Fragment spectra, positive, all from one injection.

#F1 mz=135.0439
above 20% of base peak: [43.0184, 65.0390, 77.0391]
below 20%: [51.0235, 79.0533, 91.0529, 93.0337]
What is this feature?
The ion is C8H7O2+.
Annotated peaks: 43.0184 C2H3O+; 51.0235 C4H3+; 65.0390 C5H5+; 77.0391 C6H5+; 79.0533 C6H7+; 91.0529 C7H7+; 93.0337 C6H5O+

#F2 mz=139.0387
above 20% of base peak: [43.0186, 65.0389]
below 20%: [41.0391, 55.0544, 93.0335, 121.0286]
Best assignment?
Level 3: related to the [M+H]+ ion of Maltol, Cc1occc(=O)c1O, with +C (+12.0000 Da). That gives C7H6O3 ([M+H]+). The formula is firmer than the structure.
Annotated peaks: 41.0391 C3H5+; 43.0186 C2H3O+; 65.0389 C5H5+; 93.0335 C6H5O+; 121.0286 C7H5O2+

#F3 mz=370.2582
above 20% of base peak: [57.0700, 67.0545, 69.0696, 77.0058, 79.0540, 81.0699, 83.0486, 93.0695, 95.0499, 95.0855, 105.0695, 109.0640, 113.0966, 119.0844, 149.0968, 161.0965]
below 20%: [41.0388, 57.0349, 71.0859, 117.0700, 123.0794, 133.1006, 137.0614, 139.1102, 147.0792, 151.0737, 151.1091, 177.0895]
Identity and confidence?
C20H36NO5+; most likely C20H32O5 as [M+NH4]+. No structure assigned.
Annotated peaks: 41.0388 C3H5+; 57.0700 C4H9+; 67.0545 C5H7+; 69.0696 C5H9+; 71.0859 C5H11+; 79.0540 C6H7+; 81.0699 C6H9+; 83.0486 C5H7O+; 93.0695 C7H9+; 95.0499 C6H7O+; 95.0855 C7H11+; 105.0695 C8H9+; 109.0640 C7H9O+; 113.0966 C7H13O+; 117.0700 C9H9+; 119.0844 C9H11+; 123.0794 C8H11O+; 133.1006 C10H13+; 139.1102 C9H15O+; 147.0792 C10H11O+; 149.0968 C10H13O+; 151.0737 C9H11O2+; 161.0965 C11H13O+; 177.0895 C11H13O2+

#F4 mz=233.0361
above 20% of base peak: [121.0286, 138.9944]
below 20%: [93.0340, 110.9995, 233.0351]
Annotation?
C13H10ClO2+; most likely C13H9ClO2 as [M+H]+. No structure assigned. Class: Benzene and substituted derivatives.
Possible structures for C13H9ClO2 [M+H]+ (probability): 4-Chloro-4'-hydroxybenzophenone, O=C(c1ccc(O)cc1)c1ccc(Cl)cc1 0.07; (4-chlorophenyl)-(2-hydroxyphenyl)methanone, O=C(c1ccc(Cl)cc1)c1ccccc1O 0.04; not listed 0.89
Annotated peaks: 93.0340 C6H5O+; 110.9995 C6H4Cl+; 121.0286 C7H5O2+; 138.9944 C7H4ClO+; 233.0351 precursor

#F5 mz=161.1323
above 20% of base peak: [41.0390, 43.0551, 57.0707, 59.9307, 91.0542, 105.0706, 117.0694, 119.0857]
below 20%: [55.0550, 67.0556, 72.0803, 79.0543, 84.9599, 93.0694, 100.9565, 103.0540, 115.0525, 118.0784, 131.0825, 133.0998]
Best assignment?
Ion formula probably C12H17+.
Annotated peaks: 41.0390 C3H5+; 43.0551 C3H7+; 55.0550 C4H7+; 57.0707 C4H9+; 79.0543 C6H7+; 91.0542 C7H7+; 93.0694 C7H9+; 103.0540 C8H7+; 105.0706 C8H9+; 117.0694 C9H9+; 118.0784 C9H10+•; 119.0857 C9H11+; 133.0998 C10H13+

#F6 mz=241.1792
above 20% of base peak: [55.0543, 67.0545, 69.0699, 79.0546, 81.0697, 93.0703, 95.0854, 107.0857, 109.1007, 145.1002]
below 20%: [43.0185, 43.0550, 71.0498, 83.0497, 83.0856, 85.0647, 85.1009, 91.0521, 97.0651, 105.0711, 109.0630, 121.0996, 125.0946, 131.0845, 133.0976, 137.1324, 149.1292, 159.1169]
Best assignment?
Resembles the [M+H]+ spectrum of FA 18:2;O (m/z 297.2424); the precursor differs by -C4H8. So [M+H]+ of C14H24O3. Most simply C4H8 fewer (shorter chain), position undetermined. The scaffold is a hypothesis.
Annotated peaks: 43.0185 C2H3O+; 55.0543 C4H7+; 67.0545 C5H7+; 69.0699 C5H9+; 71.0498 C4H7O+; 79.0546 C6H7+; 81.0697 C6H9+; 83.0497 C5H7O+; 83.0856 C6H11+; 85.0647 C5H9O+; 85.1009 C6H13+; 93.0703 C7H9+; 95.0854 C7H11+; 97.0651 C6H9O+; 107.0857 C8H11+; 109.1007 C8H13+; 125.0946 C8H13O+; 131.0845 C10H11+; 137.1324 C10H17+; 145.1002 C11H13+; 159.1169 C12H15+

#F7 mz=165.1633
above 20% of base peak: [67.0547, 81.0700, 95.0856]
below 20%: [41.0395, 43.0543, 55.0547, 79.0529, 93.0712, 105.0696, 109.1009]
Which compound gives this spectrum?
The ion is C12H21+.
Annotated peaks: 41.0395 C3H5+; 43.0543 C3H7+; 55.0547 C4H7+; 67.0547 C5H7+; 79.0529 C6H7+; 81.0700 C6H9+; 95.0856 C7H11+; 109.1009 C8H13+

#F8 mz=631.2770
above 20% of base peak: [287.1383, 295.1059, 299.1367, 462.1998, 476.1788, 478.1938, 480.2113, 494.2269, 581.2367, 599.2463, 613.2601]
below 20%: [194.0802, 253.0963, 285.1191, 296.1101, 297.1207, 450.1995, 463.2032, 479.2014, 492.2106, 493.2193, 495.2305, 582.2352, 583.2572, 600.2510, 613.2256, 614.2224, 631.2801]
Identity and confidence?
C34H39N4O8+; most likely C34H38N4O8 as [M+H]+. No structure assigned. Class: Tetrapyrroles and derivatives.
Annotated peaks: 194.0802 C10H12NO3+; 253.0963 C15H13N2O2+; 285.1191 C11H17N4O5+; 287.1383 C16H19N2O3+; 295.1059 C17H15N2O3+; 450.1995 C25H28N3O5+; 462.1998 C26H28N3O5+; 476.1788 C26H26N3O6+; 478.1938 C26H28N3O6+; 480.2113 C26H30N3O6+; 492.2106 C27H30N3O6+; 494.2269 C27H32N3O6+; 581.2367 C33H33N4O6+; 583.2572 C33H35N4O6+; 599.2463 C33H35N4O7+; 613.2601 C34H37N4O7+; 631.2801 precursor

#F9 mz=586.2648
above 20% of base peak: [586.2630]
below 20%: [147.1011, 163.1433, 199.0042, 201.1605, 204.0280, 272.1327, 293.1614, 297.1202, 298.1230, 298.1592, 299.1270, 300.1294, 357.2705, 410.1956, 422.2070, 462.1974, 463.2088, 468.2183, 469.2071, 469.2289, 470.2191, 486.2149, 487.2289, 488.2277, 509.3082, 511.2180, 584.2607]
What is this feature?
No confident match or formula.

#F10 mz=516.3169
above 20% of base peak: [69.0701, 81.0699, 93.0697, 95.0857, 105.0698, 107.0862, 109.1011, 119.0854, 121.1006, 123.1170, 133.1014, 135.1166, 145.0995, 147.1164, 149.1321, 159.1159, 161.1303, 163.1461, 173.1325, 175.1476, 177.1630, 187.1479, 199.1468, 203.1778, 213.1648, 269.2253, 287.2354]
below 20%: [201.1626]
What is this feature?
C26H46NO9+; most likely C26H42O9 as [M+NH4]+. No structure assigned.
Annotated peaks: 69.0701 C5H9+; 81.0699 C6H9+; 93.0697 C7H9+; 95.0857 C7H11+; 105.0698 C8H9+; 107.0862 C8H11+; 109.1011 C8H13+; 119.0854 C9H11+; 121.1006 C9H13+; 123.1170 C9H15+; 133.1014 C10H13+; 135.1166 C10H15+; 147.1164 C11H15+; 149.1321 C11H17+; 159.1159 C12H15+; 173.1325 C13H17+; 175.1476 C13H19+; 177.1630 C13H21+; 187.1479 C14H19+; 199.1468 C15H19+; 201.1626 C15H21+; 203.1778 C15H23+; 213.1648 C16H21+; 269.2253 C20H29+; 287.2354 C20H31O+

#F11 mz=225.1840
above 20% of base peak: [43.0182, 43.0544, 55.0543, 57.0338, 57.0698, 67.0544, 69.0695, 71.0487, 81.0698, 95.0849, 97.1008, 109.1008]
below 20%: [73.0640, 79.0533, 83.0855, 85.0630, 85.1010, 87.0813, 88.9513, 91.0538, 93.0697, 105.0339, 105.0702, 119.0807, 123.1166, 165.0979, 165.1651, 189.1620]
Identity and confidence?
The ion is C14H25O2+.
Annotated peaks: 43.0182 C2H3O+; 43.0544 C3H7+; 55.0543 C4H7+; 57.0338 C3H5O+; 57.0698 C4H9+; 67.0544 C5H7+; 69.0695 C5H9+; 71.0487 C4H7O+; 73.0640 C4H9O+; 79.0533 C6H7+; 81.0698 C6H9+; 83.0855 C6H11+; 85.1010 C6H13+; 87.0813 C5H11O+; 91.0538 C7H7+; 93.0697 C7H9+; 95.0849 C7H11+; 97.1008 C7H13+; 105.0702 C8H9+; 109.1008 C8H13+; 123.1166 C9H15+; 189.1620 C14H21+

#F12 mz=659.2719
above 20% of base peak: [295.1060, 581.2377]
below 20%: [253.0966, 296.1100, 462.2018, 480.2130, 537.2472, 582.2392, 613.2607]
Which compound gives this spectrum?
No confident match or formula.

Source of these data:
Sample origin: Homo sapiens
Instrument: 6545 Q-TOF LC/MS
Study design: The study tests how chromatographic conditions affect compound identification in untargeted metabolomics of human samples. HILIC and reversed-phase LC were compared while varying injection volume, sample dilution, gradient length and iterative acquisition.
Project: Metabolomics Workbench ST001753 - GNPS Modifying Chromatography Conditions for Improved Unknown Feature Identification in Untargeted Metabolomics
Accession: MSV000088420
